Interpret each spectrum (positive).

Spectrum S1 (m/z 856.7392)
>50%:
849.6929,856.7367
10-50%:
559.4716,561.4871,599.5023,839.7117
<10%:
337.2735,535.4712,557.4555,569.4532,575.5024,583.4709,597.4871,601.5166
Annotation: triacylglycerol; TG 51:5; C54H94O6; [M+NH4]+. tR 593 s.
Annotated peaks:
- 856.7367 precursor
- 839.7117 C54H95O6+
- 601.5166 C39H69O4+
- 599.5023 C39H67O4+
- 597.4871 C39H65O4+
- 583.4709 C38H63O4+
- 575.5024 C37H67O4+
- 569.4532 C37H61O4+
- 561.4871 C36H65O4+
- 559.4716 C36H63O4+
- 557.4555 C36H61O4+
- 535.4712 C34H63O4+
- 337.2735 C21H37O3+

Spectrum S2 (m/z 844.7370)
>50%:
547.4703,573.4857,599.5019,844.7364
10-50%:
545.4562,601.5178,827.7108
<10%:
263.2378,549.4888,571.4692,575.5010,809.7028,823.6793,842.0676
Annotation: triacylglycerol; TG 50:4; C53H94O6; [M+NH4]+. tR 591 s.
Annotated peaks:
- 844.7364 precursor
- 827.7108 C53H95O6+
- 809.7028 C53H93O5+
- 601.5178 C39H69O4+
- 599.5019 C39H67O4+
- 575.5010 C37H67O4+
- 573.4857 C37H65O4+
- 547.4703 C35H63O4+
- 545.4562 C35H61O4+
- 263.2378 C18H31O+

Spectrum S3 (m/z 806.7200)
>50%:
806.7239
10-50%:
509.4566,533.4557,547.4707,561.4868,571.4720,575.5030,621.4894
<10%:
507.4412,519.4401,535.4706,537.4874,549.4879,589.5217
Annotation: Level 3: TG 47:2 | C50H92O6 | [M+NH4]+. tR 598 s.
Annotated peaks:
- 806.7239 precursor
- 589.5217 C38H69O4+
- 575.5030 C37H67O4+
- 561.4868 C36H65O4+
- 549.4879 C35H65O4+
- 547.4707 C35H63O4+
- 537.4874 C34H65O4+
- 535.4706 C34H63O4+
- 533.4557 C34H61O4+
- 519.4401 C33H59O4+
- 509.4566 C32H61O4+
- 507.4412 C32H59O4+

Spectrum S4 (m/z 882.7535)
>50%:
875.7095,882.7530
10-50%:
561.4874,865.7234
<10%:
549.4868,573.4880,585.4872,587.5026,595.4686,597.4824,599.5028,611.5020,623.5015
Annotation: Lipid: TG 53:6 (C56H96O6, [M+NH4]+). Sum composition; the individual chains are not resolved. tR 597 s.
Annotated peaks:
- 882.7530 precursor
- 865.7234 C56H97O6+
- 623.5015 C41H67O4+
- 585.4872 C38H65O4+
- 561.4874 C36H65O4+

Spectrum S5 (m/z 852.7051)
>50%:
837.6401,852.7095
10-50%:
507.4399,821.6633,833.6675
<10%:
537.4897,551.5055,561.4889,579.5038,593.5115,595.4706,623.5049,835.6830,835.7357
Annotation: triacylglycerol; TG 51:7; C54H90O6; [M+NH4]+. tR 578 s.
Annotated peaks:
- 852.7095 precursor
- 835.6830 C54H91O6+
- 821.6633 C53H89O6+
- 623.5049 C41H67O4+
- 595.4706 C39H63O4+
- 593.5115 C37H69O5+
- 561.4889 C36H65O4+
- 537.4897 C34H65O4+
- 507.4399 C32H59O4+

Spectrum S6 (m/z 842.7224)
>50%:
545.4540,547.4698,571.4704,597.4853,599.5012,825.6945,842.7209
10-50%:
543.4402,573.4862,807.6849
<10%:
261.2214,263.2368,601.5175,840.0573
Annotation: triacylglycerol; TG 50:5; C53H92O6; [M+NH4]+. tR 581 s.
Annotated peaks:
- 842.7209 precursor
- 825.6945 C53H93O6+
- 807.6849 C53H91O5+
- 601.5175 C39H69O4+
- 599.5012 C39H67O4+
- 597.4853 C39H65O4+
- 573.4862 C37H65O4+
- 571.4704 C37H63O4+
- 547.4698 C35H63O4+
- 545.4540 C35H61O4+
- 543.4402 C35H59O4+
- 263.2368 C18H31O+
- 261.2214 C18H29O+

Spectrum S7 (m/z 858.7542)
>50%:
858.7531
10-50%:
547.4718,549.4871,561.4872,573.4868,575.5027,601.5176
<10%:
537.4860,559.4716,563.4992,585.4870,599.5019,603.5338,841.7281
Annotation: Level 3: TG 51:4 | C54H96O6 | [M+NH4]+. tR 606 s.
Annotated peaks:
- 858.7531 precursor
- 841.7281 C54H97O6+
- 603.5338 C39H71O4+
- 601.5176 C39H69O4+
- 599.5019 C39H67O4+
- 585.4870 C38H65O4+
- 575.5027 C37H67O4+
- 573.4868 C37H65O4+
- 561.4872 C36H65O4+
- 559.4716 C36H63O4+
- 549.4871 C35H65O4+
- 547.4718 C35H63O4+
- 537.4860 C34H65O4+

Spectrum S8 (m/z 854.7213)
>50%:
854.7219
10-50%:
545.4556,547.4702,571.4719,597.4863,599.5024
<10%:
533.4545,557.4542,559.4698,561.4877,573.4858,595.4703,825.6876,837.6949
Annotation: triacylglycerol; TG 51:6; C54H92O6; [M+NH4]+. tR 581 s.
Annotated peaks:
- 854.7219 precursor
- 837.6949 C54H93O6+
- 825.6876 C52H91NO6+•
- 599.5024 C39H67O4+
- 597.4863 C39H65O4+
- 595.4703 C39H63O4+
- 573.4858 C37H65O4+
- 571.4719 C37H63O4+
- 561.4877 C36H65O4+
- 559.4698 C36H63O4+
- 557.4542 C36H61O4+
- 547.4702 C35H63O4+
- 545.4556 C35H61O4+
- 533.4545 C34H61O4+

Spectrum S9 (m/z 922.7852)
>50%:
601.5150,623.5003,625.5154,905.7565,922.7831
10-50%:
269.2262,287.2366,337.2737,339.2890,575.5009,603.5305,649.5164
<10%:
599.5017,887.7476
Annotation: triacylglycerol; TG 56:7; C59H100O6; [M+NH4]+. tR 607 s.
Annotated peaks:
- 922.7831 precursor
- 905.7565 C59H101O6+
- 887.7476 C59H99O5+
- 649.5164 C43H69O4+
- 623.5003 C41H67O4+
- 599.5017 C39H67O4+
- 575.5009 C37H67O4+
- 339.2890 C21H39O3+
- 337.2737 C21H37O3+
- 287.2366 C20H31O+
- 269.2262 C20H29+

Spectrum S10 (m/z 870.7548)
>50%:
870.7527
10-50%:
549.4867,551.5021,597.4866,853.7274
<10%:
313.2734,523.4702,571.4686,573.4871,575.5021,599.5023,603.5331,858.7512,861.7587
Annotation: [M+NH4]+ of TG 52:5, C55H96O6 (rule-based lipid annotation). tR 607 s.
Annotated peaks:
- 870.7527 precursor
- 853.7274 C55H97O6+
- 603.5331 C39H71O4+
- 599.5023 C39H67O4+
- 597.4866 C39H65O4+
- 575.5021 C37H67O4+
- 573.4871 C37H65O4+
- 551.5021 C35H67O4+
- 549.4867 C35H65O4+
- 523.4702 C33H63O4+
- 313.2734 C19H37O3+

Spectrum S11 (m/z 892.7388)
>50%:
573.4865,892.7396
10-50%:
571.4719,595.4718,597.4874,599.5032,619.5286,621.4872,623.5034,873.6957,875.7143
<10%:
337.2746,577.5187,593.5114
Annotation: triacylglycerol; TG 54:8; C57H94O6; [M+NH4]+. tR 581 s.
Annotated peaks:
- 892.7396 precursor
- 875.7143 C57H95O6+
- 623.5034 C41H67O4+
- 621.4872 C41H65O4+
- 619.5286 C39H71O5+
- 599.5032 C39H67O4+
- 597.4874 C39H65O4+
- 595.4718 C39H63O4+
- 593.5114 C37H69O5+
- 577.5187 C37H69O4+
- 573.4865 C37H65O4+
- 571.4719 C37H63O4+
- 337.2746 C21H37O3+

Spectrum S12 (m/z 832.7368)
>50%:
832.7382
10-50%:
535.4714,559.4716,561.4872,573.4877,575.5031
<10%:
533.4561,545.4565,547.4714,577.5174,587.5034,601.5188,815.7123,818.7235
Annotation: Ion formula C52H98NO6+; adduct and structure open. Confidence 1.00. tR 598 s.
Annotated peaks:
- 832.7382 precursor
- 818.7235 C51H96NO6+
- 815.7123 C52H95O6+
- 601.5188 C39H69O4+
- 587.5034 C38H67O4+
- 577.5174 C37H69O4+
- 575.5031 C37H67O4+
- 573.4877 C37H65O4+
- 561.4872 C36H65O4+
- 559.4716 C36H63O4+
- 547.4714 C35H63O4+
- 545.4565 C35H61O4+
- 535.4714 C34H63O4+
- 533.4561 C34H61O4+

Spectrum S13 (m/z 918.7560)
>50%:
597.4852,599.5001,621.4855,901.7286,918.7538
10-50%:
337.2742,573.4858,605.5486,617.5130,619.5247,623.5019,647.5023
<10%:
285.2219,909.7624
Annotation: Level 3: TG 56:9 | C59H96O6 | [M+NH4]+. tR 586 s.
Annotated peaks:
- 918.7538 precursor
- 901.7286 C59H97O6+
- 647.5023 C43H67O4+
- 623.5019 C41H67O4+
- 621.4855 C41H65O4+
- 617.5130 C39H69O5+
- 605.5486 C39H73O4+
- 599.5001 C39H67O4+
- 597.4852 C39H65O4+
- 573.4858 C37H65O4+
- 337.2742 C21H37O3+
- 285.2219 C20H29O+

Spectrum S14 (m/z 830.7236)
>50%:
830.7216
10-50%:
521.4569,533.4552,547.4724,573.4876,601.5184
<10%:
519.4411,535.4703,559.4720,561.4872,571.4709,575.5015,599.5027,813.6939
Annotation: Lipid: TG 49:4 (C52H92O6, [M+NH4]+). tR 589 s.
Annotated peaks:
- 830.7216 precursor
- 813.6939 C52H93O6+
- 601.5184 C39H69O4+
- 599.5027 C39H67O4+
- 575.5015 C37H67O4+
- 573.4876 C37H65O4+
- 571.4709 C37H63O4+
- 561.4872 C36H65O4+
- 559.4720 C36H63O4+
- 547.4724 C35H63O4+
- 535.4703 C34H63O4+
- 533.4552 C34H61O4+
- 521.4569 C33H61O4+
- 519.4411 C33H59O4+

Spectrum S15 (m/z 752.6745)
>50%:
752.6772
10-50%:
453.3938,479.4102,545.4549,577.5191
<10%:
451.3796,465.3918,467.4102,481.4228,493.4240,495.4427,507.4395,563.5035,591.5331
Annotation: triacylglycerol; TG 43:1; C46H86O6; [M+NH4]+. tR 578 s.
Annotated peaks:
- 752.6772 precursor
- 591.5331 C38H71O4+
- 577.5191 C37H69O4+
- 563.5035 C36H67O4+
- 507.4395 C32H59O4+
- 495.4427 C31H59O4+
- 493.4240 C31H57O4+
- 481.4228 C30H57O4+
- 479.4102 C30H55O4+
- 467.4102 C29H55O4+
- 465.3918 C29H53O4+
- 453.3938 C28H53O4+
- 451.3796 C28H51O4+

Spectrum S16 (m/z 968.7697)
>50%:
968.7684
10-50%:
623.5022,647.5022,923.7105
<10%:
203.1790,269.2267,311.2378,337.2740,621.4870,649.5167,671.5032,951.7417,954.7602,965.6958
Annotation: Lipid: TG 60:12 (C63H98O6, [M+NH4]+). tR 587 s.
Annotated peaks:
- 968.7684 precursor
- 954.7602 C62H100NO6+
- 951.7417 C63H99O6+
- 923.7105 C61H95O6+
- 671.5032 C45H67O4+
- 649.5167 C43H69O4+
- 647.5022 C43H67O4+
- 623.5022 C41H67O4+
- 621.4870 C41H65O4+
- 337.2740 C21H37O3+
- 311.2378 C22H31O+
- 269.2267 C20H29+
- 203.1790 C15H23+

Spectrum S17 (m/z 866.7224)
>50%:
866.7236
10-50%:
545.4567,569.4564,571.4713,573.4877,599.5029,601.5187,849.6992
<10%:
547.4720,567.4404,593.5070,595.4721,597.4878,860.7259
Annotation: Lipid: TG 52:7 (C55H92O6, [M+NH4]+). tR 576 s.
Annotated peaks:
- 866.7236 precursor
- 849.6992 C55H93O6+
- 601.5187 C39H69O4+
- 599.5029 C39H67O4+
- 597.4878 C39H65O4+
- 595.4721 C39H63O4+
- 573.4877 C37H65O4+
- 571.4713 C37H63O4+
- 569.4564 C37H61O4+
- 567.4404 C37H59O4+
- 547.4720 C35H63O4+
- 545.4567 C35H61O4+

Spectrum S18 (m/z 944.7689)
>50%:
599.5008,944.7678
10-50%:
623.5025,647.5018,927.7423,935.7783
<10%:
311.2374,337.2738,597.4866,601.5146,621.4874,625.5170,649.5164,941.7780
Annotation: Level 3: TG 58:10 | C61H98O6 | [M+NH4]+. tR 590 s.
Annotated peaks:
- 944.7678 precursor
- 927.7423 C61H99O6+
- 649.5164 C43H69O4+
- 647.5018 C43H67O4+
- 625.5170 C41H69O4+
- 623.5025 C41H67O4+
- 621.4874 C41H65O4+
- 599.5008 C39H67O4+
- 597.4866 C39H65O4+
- 337.2738 C21H37O3+
- 311.2374 C22H31O+

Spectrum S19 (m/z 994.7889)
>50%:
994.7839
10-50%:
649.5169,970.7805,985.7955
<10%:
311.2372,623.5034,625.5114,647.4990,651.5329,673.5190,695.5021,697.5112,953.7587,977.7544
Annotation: Ion C65H104NO6+, likely [M+NH4]+ of C65H100O6; structure open. Confidence 0.91. tR 595 s.
Annotated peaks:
- 994.7839 precursor
- 977.7544 C65H101O6+
- 953.7587 C63H101O6+
- 695.5021 C47H67O4+
- 673.5190 C45H69O4+
- 651.5329 C43H71O4+
- 649.5169 C43H69O4+
- 623.5034 C41H67O4+

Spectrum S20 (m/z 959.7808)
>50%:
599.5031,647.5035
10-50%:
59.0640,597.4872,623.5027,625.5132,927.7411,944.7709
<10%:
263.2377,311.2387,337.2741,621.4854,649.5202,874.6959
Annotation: Ion formula C61H103N2O6+; adduct and structure open. Another ion of the same compound would help confirm this. Confidence 0.97. tR 590 s.
Annotated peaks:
- 649.5202 C43H69O4+
- 337.2741 C21H37O3+

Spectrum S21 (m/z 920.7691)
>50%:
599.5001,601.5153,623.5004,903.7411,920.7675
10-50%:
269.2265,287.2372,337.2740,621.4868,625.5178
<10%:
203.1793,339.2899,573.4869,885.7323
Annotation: Level 3: TG 56:8 | C59H98O6 | [M+NH4]+. tR 597 s.
Annotated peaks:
- 920.7675 precursor
- 903.7411 C59H99O6+
- 885.7323 C59H97O5+
- 625.5178 C41H69O4+
- 623.5004 C41H67O4+
- 621.4868 C41H65O4+
- 599.5001 C39H67O4+
- 573.4869 C37H65O4+
- 339.2899 C21H39O3+
- 337.2740 C21H37O3+
- 287.2372 C20H31O+
- 269.2265 C20H29+
- 203.1793 C15H23+

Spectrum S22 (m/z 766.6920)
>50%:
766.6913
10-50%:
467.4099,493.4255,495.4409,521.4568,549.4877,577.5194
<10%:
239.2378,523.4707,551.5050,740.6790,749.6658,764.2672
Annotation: Level 3: TG 44:1 | C47H88O6 | [M+NH4]+. tR 583 s.
Annotated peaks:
- 766.6913 precursor
- 740.6790 C45H90NO6+
- 577.5194 C37H69O4+
- 551.5050 C35H67O4+
- 549.4877 C35H65O4+
- 523.4707 C33H63O4+
- 521.4568 C33H61O4+
- 495.4409 C31H59O4+
- 493.4255 C31H57O4+
- 467.4099 C29H55O4+

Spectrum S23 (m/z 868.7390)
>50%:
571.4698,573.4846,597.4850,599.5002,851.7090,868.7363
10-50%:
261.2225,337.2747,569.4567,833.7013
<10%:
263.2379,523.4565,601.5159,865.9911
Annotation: triacylglycerol; TG 52:6; C55H94O6; [M+NH4]+. tR 584 s.
Annotated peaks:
- 868.7363 precursor
- 851.7090 C55H95O6+
- 833.7013 C55H93O5+
- 601.5159 C39H69O4+
- 599.5002 C39H67O4+
- 597.4850 C39H65O4+
- 573.4846 C37H65O4+
- 571.4698 C37H63O4+
- 569.4567 C37H61O4+
- 337.2747 C21H37O3+
- 263.2379 C18H31O+
- 261.2225 C18H29O+

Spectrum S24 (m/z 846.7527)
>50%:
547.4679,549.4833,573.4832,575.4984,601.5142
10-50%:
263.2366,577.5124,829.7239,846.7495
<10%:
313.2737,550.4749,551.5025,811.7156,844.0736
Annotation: [M+NH4]+ of TG 50:3, C53H96O6 (rule-based lipid annotation). tR 606 s.
Annotated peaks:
- 846.7495 precursor
- 829.7239 C53H97O6+
- 811.7156 C53H95O5+
- 551.5025 C35H67O4+
- 313.2737 C19H37O3+
- 263.2366 C18H31O+

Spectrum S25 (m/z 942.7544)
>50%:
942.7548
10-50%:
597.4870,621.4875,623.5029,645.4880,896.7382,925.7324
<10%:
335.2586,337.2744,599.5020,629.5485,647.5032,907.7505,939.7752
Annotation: Lipid: TG 58:11 (C61H96O6, [M+NH4]+). tR 582 s.
Annotated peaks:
- 942.7548 precursor
- 925.7324 C61H97O6+
- 647.5032 C43H67O4+
- 645.4880 C43H65O4+
- 629.5485 C41H73O4+
- 623.5029 C41H67O4+
- 621.4875 C41H65O4+
- 599.5020 C39H67O4+
- 597.4870 C39H65O4+
- 337.2744 C21H37O3+
- 335.2586 C21H35O3+

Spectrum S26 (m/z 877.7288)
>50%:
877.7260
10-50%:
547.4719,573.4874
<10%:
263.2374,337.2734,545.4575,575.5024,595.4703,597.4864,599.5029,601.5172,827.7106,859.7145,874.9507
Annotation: Tentative composition C57H97O6+. tR 591 s.
Annotated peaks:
- 877.7260 precursor
- 859.7145 C57H95O5+
- 827.7106 C53H95O6+
- 601.5172 C39H69O4+
- 599.5029 C39H67O4+
- 597.4864 C39H65O4+
- 595.4703 C39H63O4+
- 575.5024 C37H67O4+
- 573.4874 C37H65O4+
- 547.4719 C35H63O4+
- 545.4575 C35H61O4+
- 337.2734 C21H37O3+
- 263.2374 C18H31O+

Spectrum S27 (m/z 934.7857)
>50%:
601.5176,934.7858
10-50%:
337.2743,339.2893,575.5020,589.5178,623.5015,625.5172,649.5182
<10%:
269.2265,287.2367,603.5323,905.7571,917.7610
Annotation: triacylglycerol; TG 57:8; C60H100O6; [M+NH4]+. Sum composition; the individual chains are not resolved. tR 607 s.
Annotated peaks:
- 934.7858 precursor
- 917.7610 C60H101O6+
- 905.7571 C59H101O6+
- 649.5182 C43H69O4+
- 625.5172 C41H69O4+
- 623.5015 C41H67O4+
- 603.5323 C39H71O4+
- 601.5176 C39H69O4+
- 589.5178 C38H69O4+
- 575.5020 C37H67O4+
- 339.2893 C21H39O3+
- 337.2743 C21H37O3+
- 287.2367 C20H31O+
- 269.2265 C20H29+

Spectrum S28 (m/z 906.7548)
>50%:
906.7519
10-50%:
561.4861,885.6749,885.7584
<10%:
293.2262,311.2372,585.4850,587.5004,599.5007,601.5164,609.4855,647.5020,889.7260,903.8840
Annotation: triacylglycerol; TG 55:8; C58H96O6; [M+NH4]+. tR 594 s.
Annotated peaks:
- 906.7519 precursor
- 889.7260 C58H97O6+
- 647.5020 C43H67O4+
- 609.4855 C40H65O4+
- 601.5164 C39H69O4+
- 587.5004 C38H67O4+
- 585.4850 C38H65O4+
- 561.4861 C36H65O4+
- 311.2372 C22H31O+

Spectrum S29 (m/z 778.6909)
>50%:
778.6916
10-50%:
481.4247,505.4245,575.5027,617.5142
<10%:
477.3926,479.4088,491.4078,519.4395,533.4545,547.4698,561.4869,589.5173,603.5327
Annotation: [M+NH4]+ of TG 45:2, C48H88O6 (rule-based lipid annotation). tR 580 s.
Annotated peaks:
- 778.6916 precursor
- 603.5327 C39H71O4+
- 589.5173 C38H69O4+
- 575.5027 C37H67O4+
- 561.4869 C36H65O4+
- 547.4698 C35H63O4+
- 533.4545 C34H61O4+
- 519.4395 C33H59O4+
- 505.4245 C32H57O4+
- 491.4078 C31H55O4+
- 481.4247 C30H57O4+
- 479.4088 C30H55O4+
- 477.3926 C30H53O4+

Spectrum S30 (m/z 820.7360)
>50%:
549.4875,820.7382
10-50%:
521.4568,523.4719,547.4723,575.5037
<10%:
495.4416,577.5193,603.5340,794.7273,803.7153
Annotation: [M+NH4]+ of TG 48:2, C51H94O6 (rule-based lipid annotation). Sum composition; the individual chains are not resolved. tR 601 s.
Annotated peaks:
- 820.7382 precursor
- 803.7153 C51H95O6+
- 603.5340 C39H71O4+
- 577.5193 C37H69O4+
- 575.5037 C37H67O4+
- 549.4875 C35H65O4+
- 547.4723 C35H63O4+
- 523.4719 C33H63O4+
- 521.4568 C33H61O4+

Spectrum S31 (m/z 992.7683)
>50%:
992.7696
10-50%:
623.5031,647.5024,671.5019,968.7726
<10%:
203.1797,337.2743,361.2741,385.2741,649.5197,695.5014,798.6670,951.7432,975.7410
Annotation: Ion formula C65H102NO6+; adduct and structure open. Class: Glycerolipids. Confidence 0.97. tR 587 s.
Annotated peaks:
- 992.7696 precursor
- 975.7410 C65H99O6+
- 951.7432 C63H99O6+
- 695.5014 C47H67O4+
- 671.5019 C45H67O4+
- 649.5197 C43H69O4+
- 647.5024 C43H67O4+
- 623.5031 C41H67O4+
- 385.2741 C25H37O3+
- 361.2741 C23H37O3+
- 337.2743 C21H37O3+
- 203.1797 C15H23+

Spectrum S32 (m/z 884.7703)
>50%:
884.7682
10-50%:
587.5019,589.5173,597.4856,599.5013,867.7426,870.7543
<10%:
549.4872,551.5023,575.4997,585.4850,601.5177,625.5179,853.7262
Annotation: Ion formula C56H102NO6+; adduct and structure open. Confidence 0.98. tR 607 s.
Annotated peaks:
- 884.7682 precursor
- 870.7543 C55H100NO6+
- 867.7426 C56H99O6+
- 853.7262 C55H97O6+
- 625.5179 C41H69O4+
- 601.5177 C39H69O4+
- 599.5013 C39H67O4+
- 597.4856 C39H65O4+
- 589.5173 C38H69O4+
- 587.5019 C38H67O4+
- 585.4850 C38H65O4+
- 551.5023 C35H67O4+
- 549.4872 C35H65O4+

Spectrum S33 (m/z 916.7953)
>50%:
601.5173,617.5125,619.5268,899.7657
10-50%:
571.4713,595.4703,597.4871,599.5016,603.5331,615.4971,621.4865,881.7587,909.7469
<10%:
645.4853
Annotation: Ion C57H106NO7+, likely [M+NH4]+ of C57H102O7; structure open. Class: Glycerolipids. Confidence 0.96. tR 577 s.
Annotated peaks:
- 899.7657 C57H103O7+
- 881.7587 C57H101O6+
- 619.5268 C39H71O5+
- 617.5125 C39H69O5+
- 615.4971 C39H67O5+
- 603.5331 C39H71O4+
- 601.5173 C39H69O4+
- 599.5016 C39H67O4+
- 571.4713 C37H63O4+

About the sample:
Source: Rattus norvegicus
Preparation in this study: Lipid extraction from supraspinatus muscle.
Sample metadata: setting: left shoulder; material: supraspinatus muscle; health: rotator cuff tear; time: 30 days after surgery
Study: Metabolomics Workbench ST000666 - GNPS - Rat Rotator Cuff Lipidomics
